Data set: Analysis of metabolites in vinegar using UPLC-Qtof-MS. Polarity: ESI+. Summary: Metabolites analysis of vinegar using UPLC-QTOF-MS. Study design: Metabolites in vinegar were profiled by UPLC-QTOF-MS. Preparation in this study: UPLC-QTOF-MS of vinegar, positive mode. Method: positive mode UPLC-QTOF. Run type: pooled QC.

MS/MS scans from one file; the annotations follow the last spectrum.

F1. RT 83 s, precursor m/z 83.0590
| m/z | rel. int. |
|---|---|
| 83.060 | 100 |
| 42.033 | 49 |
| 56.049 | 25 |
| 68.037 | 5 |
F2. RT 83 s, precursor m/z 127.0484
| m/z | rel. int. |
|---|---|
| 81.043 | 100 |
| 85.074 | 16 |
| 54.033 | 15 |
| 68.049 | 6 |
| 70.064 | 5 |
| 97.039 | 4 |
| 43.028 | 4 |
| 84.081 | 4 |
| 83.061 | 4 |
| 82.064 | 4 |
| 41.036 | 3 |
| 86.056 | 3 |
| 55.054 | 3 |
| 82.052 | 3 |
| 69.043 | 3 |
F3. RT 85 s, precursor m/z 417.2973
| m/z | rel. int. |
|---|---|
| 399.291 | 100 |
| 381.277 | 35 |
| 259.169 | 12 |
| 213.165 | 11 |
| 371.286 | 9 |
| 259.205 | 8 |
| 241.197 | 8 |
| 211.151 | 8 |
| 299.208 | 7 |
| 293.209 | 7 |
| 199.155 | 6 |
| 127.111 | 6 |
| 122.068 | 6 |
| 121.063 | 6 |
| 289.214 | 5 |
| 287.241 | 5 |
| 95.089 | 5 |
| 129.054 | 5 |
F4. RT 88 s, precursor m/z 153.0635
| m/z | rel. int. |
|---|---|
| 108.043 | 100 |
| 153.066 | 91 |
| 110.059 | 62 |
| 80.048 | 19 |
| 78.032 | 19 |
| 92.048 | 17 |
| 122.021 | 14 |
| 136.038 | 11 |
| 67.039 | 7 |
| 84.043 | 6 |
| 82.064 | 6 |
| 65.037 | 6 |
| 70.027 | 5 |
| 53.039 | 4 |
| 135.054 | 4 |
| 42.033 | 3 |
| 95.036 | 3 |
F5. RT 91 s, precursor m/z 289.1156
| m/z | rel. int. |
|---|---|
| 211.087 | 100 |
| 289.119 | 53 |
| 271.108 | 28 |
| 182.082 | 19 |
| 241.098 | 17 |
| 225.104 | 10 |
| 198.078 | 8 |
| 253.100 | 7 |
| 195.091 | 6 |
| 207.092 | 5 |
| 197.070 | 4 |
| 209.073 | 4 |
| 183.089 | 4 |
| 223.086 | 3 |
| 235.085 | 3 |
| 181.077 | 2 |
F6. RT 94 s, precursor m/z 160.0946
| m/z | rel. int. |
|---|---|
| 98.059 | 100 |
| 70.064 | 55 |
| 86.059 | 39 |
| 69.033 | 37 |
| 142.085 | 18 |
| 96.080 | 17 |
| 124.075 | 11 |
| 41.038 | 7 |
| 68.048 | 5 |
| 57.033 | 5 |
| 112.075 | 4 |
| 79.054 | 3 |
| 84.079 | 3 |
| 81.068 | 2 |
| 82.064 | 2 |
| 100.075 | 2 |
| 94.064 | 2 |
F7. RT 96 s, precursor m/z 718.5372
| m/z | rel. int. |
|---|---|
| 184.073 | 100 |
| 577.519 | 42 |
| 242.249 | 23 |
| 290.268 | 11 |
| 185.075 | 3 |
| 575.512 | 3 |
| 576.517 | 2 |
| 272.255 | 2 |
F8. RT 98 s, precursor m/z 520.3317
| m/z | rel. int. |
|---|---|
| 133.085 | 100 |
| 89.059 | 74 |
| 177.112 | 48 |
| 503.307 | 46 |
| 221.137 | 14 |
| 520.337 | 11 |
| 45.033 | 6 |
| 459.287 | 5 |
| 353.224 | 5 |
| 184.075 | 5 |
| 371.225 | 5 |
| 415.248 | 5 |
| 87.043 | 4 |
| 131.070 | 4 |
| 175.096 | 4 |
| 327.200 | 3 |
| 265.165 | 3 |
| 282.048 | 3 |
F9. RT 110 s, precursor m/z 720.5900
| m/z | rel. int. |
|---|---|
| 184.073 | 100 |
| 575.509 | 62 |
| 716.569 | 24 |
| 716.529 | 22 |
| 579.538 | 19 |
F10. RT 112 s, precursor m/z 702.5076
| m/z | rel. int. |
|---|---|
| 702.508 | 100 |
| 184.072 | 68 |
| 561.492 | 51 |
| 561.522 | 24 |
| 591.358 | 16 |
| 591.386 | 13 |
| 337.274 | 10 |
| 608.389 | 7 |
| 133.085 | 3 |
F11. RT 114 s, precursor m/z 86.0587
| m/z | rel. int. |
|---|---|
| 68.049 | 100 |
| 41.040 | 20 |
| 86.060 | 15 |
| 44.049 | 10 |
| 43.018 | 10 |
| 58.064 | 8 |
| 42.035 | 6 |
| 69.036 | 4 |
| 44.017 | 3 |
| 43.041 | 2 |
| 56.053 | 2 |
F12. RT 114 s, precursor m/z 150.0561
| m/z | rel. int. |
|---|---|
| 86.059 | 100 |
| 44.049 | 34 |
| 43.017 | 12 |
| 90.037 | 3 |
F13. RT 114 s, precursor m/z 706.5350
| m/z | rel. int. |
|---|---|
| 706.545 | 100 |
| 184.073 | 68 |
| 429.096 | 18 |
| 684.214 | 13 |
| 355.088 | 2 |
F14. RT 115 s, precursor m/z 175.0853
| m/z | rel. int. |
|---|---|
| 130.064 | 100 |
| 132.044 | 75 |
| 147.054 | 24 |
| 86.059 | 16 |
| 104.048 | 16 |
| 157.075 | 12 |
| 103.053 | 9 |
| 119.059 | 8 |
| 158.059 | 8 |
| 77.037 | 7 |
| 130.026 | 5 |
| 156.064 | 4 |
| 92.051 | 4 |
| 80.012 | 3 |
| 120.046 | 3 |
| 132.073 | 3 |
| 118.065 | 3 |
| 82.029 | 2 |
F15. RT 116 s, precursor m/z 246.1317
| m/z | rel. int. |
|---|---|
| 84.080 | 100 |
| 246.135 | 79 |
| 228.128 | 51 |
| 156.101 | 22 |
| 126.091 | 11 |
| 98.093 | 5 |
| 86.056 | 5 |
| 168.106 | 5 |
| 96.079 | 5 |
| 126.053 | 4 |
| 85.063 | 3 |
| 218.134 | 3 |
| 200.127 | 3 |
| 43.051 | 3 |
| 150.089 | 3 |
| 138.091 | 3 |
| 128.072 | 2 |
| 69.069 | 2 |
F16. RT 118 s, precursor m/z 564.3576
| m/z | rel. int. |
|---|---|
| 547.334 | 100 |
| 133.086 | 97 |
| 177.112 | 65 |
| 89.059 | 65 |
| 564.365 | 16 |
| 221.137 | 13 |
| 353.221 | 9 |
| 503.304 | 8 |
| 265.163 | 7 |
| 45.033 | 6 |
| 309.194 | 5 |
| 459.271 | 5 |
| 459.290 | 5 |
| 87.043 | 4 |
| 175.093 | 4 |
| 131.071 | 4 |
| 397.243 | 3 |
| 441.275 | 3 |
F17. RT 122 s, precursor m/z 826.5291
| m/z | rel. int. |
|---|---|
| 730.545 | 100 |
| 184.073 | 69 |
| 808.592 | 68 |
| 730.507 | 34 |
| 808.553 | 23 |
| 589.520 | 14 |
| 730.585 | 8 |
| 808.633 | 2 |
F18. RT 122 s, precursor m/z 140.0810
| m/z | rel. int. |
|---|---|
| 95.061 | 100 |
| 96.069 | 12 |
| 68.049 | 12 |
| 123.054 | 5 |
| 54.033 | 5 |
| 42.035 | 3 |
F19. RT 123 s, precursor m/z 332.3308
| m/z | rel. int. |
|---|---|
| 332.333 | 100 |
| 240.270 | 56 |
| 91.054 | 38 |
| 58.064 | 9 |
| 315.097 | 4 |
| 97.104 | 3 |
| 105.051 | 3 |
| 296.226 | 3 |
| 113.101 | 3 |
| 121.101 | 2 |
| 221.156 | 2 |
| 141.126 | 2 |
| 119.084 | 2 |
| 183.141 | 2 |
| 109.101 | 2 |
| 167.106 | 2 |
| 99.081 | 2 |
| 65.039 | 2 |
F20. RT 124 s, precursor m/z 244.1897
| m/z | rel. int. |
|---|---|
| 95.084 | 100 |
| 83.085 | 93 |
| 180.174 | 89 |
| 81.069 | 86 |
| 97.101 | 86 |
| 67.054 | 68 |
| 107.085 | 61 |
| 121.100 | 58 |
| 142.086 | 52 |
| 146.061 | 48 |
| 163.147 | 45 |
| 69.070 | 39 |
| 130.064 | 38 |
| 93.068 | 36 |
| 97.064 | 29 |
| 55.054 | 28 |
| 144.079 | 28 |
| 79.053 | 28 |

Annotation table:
F1 (83.0590): Ion formula C4H7N2+; adduct and structure open. May be an in-source fragment.
Peak assignments: 83.060 C4H7N2+ precursor; 56.049 C3H6N+ (HCN lost); 42.033 C2H4N+ (C2H3N lost)
F2 (127.0484): Likely formula C5H6N2O2 ([M+H]+, ion C5H7N2O2+). Likely class: Azoles.
Chance of each structure for C5H6N2O2 [M+H]+: 4-imidazoleacetic acid, O=C(O)Cc1cnc[nH]1, p=0.49; something else, p=0.51
Peak assignments: 97.039 C4H5N2O+ (CH2O lost); 83.061 C4H7N2+ (CO2 lost); 81.043 C4H5N2+ (CH2O2 lost); 68.049 C4H6N+ (CHNO2 lost); 54.033 C3H4N+ (C2H3NO2 lost)
F3 (417.2973): Best ion formula, uncertain: C26H41O4+.
Peak assignments: 399.291 C26H39O3+ (H2O lost); 381.277 C26H37O2+ (2 H2O lost); 293.209 C18H29O3+ (C8H12O lost); 289.214 C19H29O2+ (C7H12O2 lost); 259.205 C18H27O+ (C8H14O3 lost); 259.169 C17H23O2+ (C9H18O2 lost); 241.197 C18H25+ (C8H16O4 lost); 213.165 C16H21+; 129.054 C6H9O3+; 127.111 C8H15O+; 121.063 C8H9O+
F4 (153.0635): [M+H]+ of C7H8N2O2: N1-Methyl-2-pyridone-5-carboxamide, Cn1cc(C(N)=O)ccc1=O. Likely class: Pyridines and derivatives.
Chance of each structure for C7H8N2O2 [M+H]+: N1-Methyl-2-pyridone-5-carboxamide, Cn1cc(C(N)=O)ccc1=O, p=0.99; something else, p=0.01
Peak assignments: 153.066 C7H9N2O2+ precursor; 136.038 C7H6NO2+ (NH3 lost); 122.021 C6H4NO2+ (CH5N lost); 110.059 C6H8NO+ (HNCO lost); 108.043 C6H6NO+ (CH3NO lost); 92.048 C6H6N+ (CH3NO2 lost); 84.043 C4H6NO+ (C3H3NO lost); 82.064 C5H8N+ (C2HNO2 lost); 80.048 C5H6N+ (C2H3NO2 lost); 78.032 C5H4N+ (C2H5NO2 lost); 70.027 C3H4NO+ (C4H5NO lost); 65.037 C5H5+ (C2H4N2O2 lost); 53.039 C4H5+ (C3H4N2O2 lost)
F5 (289.1156): Likely formula C15H16N2O4 ([M+H]+, ion C15H17N2O4+).
Chance of each structure for C15H16N2O4 [M+H]+: OCC(O)C(O)C(O)c1nccc2c1[nH]c1ccccc12 (in silico), p=0.16; something else, p=0.84
Peak assignments: 289.119 C15H17N2O4+ precursor; 271.108 C15H15N2O3+ (H2O lost); 241.098 C14H13N2O2+ (CH4O2 lost); 225.104 C14H13N2O+ (CH2O2 + H2O lost); 211.087 C13H11N2O+ (C2H6O3 lost); 207.092 C14H11N2+ (CH6O4 lost); 197.070 C12H9N2O+ (C3H8O3 lost); 195.091 C13H11N2+ (C2H6O4 lost); 182.082 C9H12NO3+ (C6H5NO lost)
F6 (160.0946): Likely formula C7H13NO3 ([M+H]+, ion C7H14NO3+). Likely class: Pyrrolidines.
Chance of each structure for C7H13NO3 [M+H]+: 1-(2,3-dihydroxypropyl)pyrrolidin-2-one, O=C1CCCN1CC(O)CO (in silico), p=0.21; something else, p=0.79
Peak assignments: 142.085 C7H12NO2+ (H2O lost); 124.075 C7H10NO+ (2 H2O lost); 112.075 C6H10NO+ (CH4O2 lost); 98.059 C5H8NO+ (C2H6O2 lost); 96.080 C6H10N+ (CH2O2 + H2O lost); 86.059 C4H8NO+ (C3H6O2 lost); 70.064 C4H8N+ (C3H6O3 lost); 69.033 C4H5O+ (C3H9NO2 lost); 68.048 C4H6N+ (C3H8O3 lost); 57.033 C3H5O+ (C4H9NO2 lost); 41.038 C3H5+ (C4H9NO3 lost)
F7 (718.5372): Ion formula C39H77NO8P+; adduct and structure open. Likely class: Glycerophospholipids.
Peak assignments: 577.519 C37H69O4+ (C2H8NO4P lost); 290.268 C16H36NO3+; 242.249 C15H32NO+
F8 (520.3317): [M+NH4]+ of C22H46O12. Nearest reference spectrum undecaethylene glycol, C(COCCOCCOCCO)OCCOCCOCCOCCOCCOCCOCCO; the fit is partial, so an isomer is as likely. Belongs to Organic oxygen compounds / Organooxygen compounds.
Peak assignments: 503.307 C22H47O12+ (NH3 lost); 221.137 C10H21O5+; 177.112 C8H17O4+; 175.096 C8H15O4+; 133.085 C6H13O3+; 131.070 C6H11O3+; 89.059 C4H9O2+; 87.043 C4H7O2+
F9 (720.5900): Lipid: PC O-32:0 (C40H82NO7P, [M+H]+).
Peak assignments: 579.538 C37H71O4+ (C3H12NO3P lost)
F10 (702.5076): Ion formula C38H73NO8P+; adduct and structure open. Likely class: Glycerophospholipids.
Peak assignments: 702.508 C38H73NO8P+ precursor; 561.522 C37H69O3+ (CH4NO5P lost); 337.274 C21H37O3+; 184.072 C5H15NO4P+
F11 (86.0587): Ion formula C4H8NO+; adduct and structure open. Possibly an in-source product of F12.
Peak assignments: 86.060 C4H8NO+ precursor; 68.049 C4H6N+ (H2O lost); 58.064 C3H8N+ (CO lost); 44.049 C2H6N+ (C2H2O lost); 43.018 C2H3O+ (C2H5N lost); 42.035 C2H4N+ (C2H4O lost); 41.040 C3H5+ (CH3NO lost)
F12 (150.0561): Likely formula C5H11NO2S ([M+H]+, ion C5H12NO2S+).
Peak assignments: 86.059 C4H8NO+ (CH4OS lost); 44.049 C2H6N+ (C3H6O2S lost); 43.017 C2H3O+ (C3H9NOS lost)
F13 (706.5350): Level 3: PC 30:0 | C38H76NO8P | [M+H]+.
F14 (175.0853): Ion formula C10H11N2O+; adduct and structure open.
Peak assignments: 158.059 C10H8NO+ (NH3 lost); 157.075 C10H9N2+ (H2O lost); 147.054 C8H7N2O+ (C2H4 lost); 132.044 C8H6NO+ (C2H5N lost); 130.064 C9H8N+ (CH3NO lost); 119.059 C7H7N2+ (C3H4O lost); 104.048 C7H6N+ (C3H5NO lost); 103.053 C8H7+ (C2H4N2O lost); 92.051 C6H6N+ (C4H5NO lost); 86.059 C4H8NO+ (C6H3N lost); 77.037 C6H5+ (C4H6N2O lost)
F15 (246.1317): Ion formula C11H20NO5+; adduct and structure open.
Peak assignments: 246.135 C11H20NO5+ precursor; 156.101 C8H14NO2+ (C3H6O3 lost); 126.091 C7H12NO+ (C4H8O4 lost); 126.053 C6H8NO2+ (C5H12O3 lost); 96.079 C6H10N+ (C5H10O5 lost); 84.080 C5H10N+ (C6H10O5 lost)
F16 (564.3576): C24H50O13, [M+NH4]+: dodecaethylene glycol or an isomer (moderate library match). OCCOCCOCCOCCOCCOCCOCCOCCOCCOCCOCCOCCO. Class: Organic oxygen compounds / Organooxygen compounds.
Peak assignments: 547.334 C24H51O13+ (NH3 lost); 503.304 C22H47O12+ (C2H7NO lost); 265.163 C12H25O6+; 221.137 C10H21O5+; 177.112 C8H17O4+; 133.086 C6H13O3+; 131.071 C6H11O3+; 89.059 C4H9O2+; 87.043 C4H7O2+
F17 (826.5291): phosphatidylcholine; PC 40:10; C48H76NO8P; [M+H]+.
Peak assignments: 589.520 C38H69O4+
F18 (140.0810): Ion formula C6H10N3O+; adduct and structure open.
Peak assignments: 123.054 C6H7N2O+ (NH3 lost); 95.061 C5H7N2+ (CH3NO lost); 68.049 C4H6N+ (C2H4N2O lost); 54.033 C3H4N+ (C3H6N2O lost)
F19 (332.3308): Benzyl-dimethyl-tetradecylammonium, CCCCCCCCCCCCCC[N+](C)(C)Cc1ccccc1 or a close isomer (C23H42N, [M]+). Likely class: Benzene and substituted derivatives.
Chance of each structure for C23H42N [M]+: Benzyl-dimethyl-tetradecylammonium, CCCCCCCCCCCCCC[N+](C)(C)Cc1ccccc1, p=0.93; something else, p=0.07
Peak assignments: 332.333 C23H42N+ precursor; 240.270 C16H34N+ (C7H8 lost); 91.054 C7H7+; 58.064 C3H8N+
F20 (244.1897): Level 3: related to the [M+H]+ ion of Brassylic acid, O=C(O)CCCCCCCCCCCC(=O)O, with +HN -O (-0.9840 Da). So [M+H]+ of C13H25NO3. The scaffold is a hypothesis.
Peak assignments: 180.174 C12H22N+ (CH2O2 + H2O lost); 163.147 C12H19+ (CH7NO3 lost); 121.100 C9H13+ (C4H13NO3 lost); 107.085 C8H11+ (C5H15NO3 lost); 97.101 C7H13+ (C6H13NO3 lost); 97.064 C6H9O+ (C7H17NO2 lost); 95.084 C7H11+ (C6H15NO3 lost); 93.068 C7H9+ (C6H17NO3 lost); 83.085 C6H11+ (C7H15NO3 lost); 81.069 C6H9+ (C7H17NO3 lost); 79.053 C6H7+ (C7H19NO3 lost); 69.070 C5H9+ (C8H17NO3 lost); 67.054 C5H7+ (C8H19NO3 lost); 55.054 C4H7+ (C9H19NO3 lost)
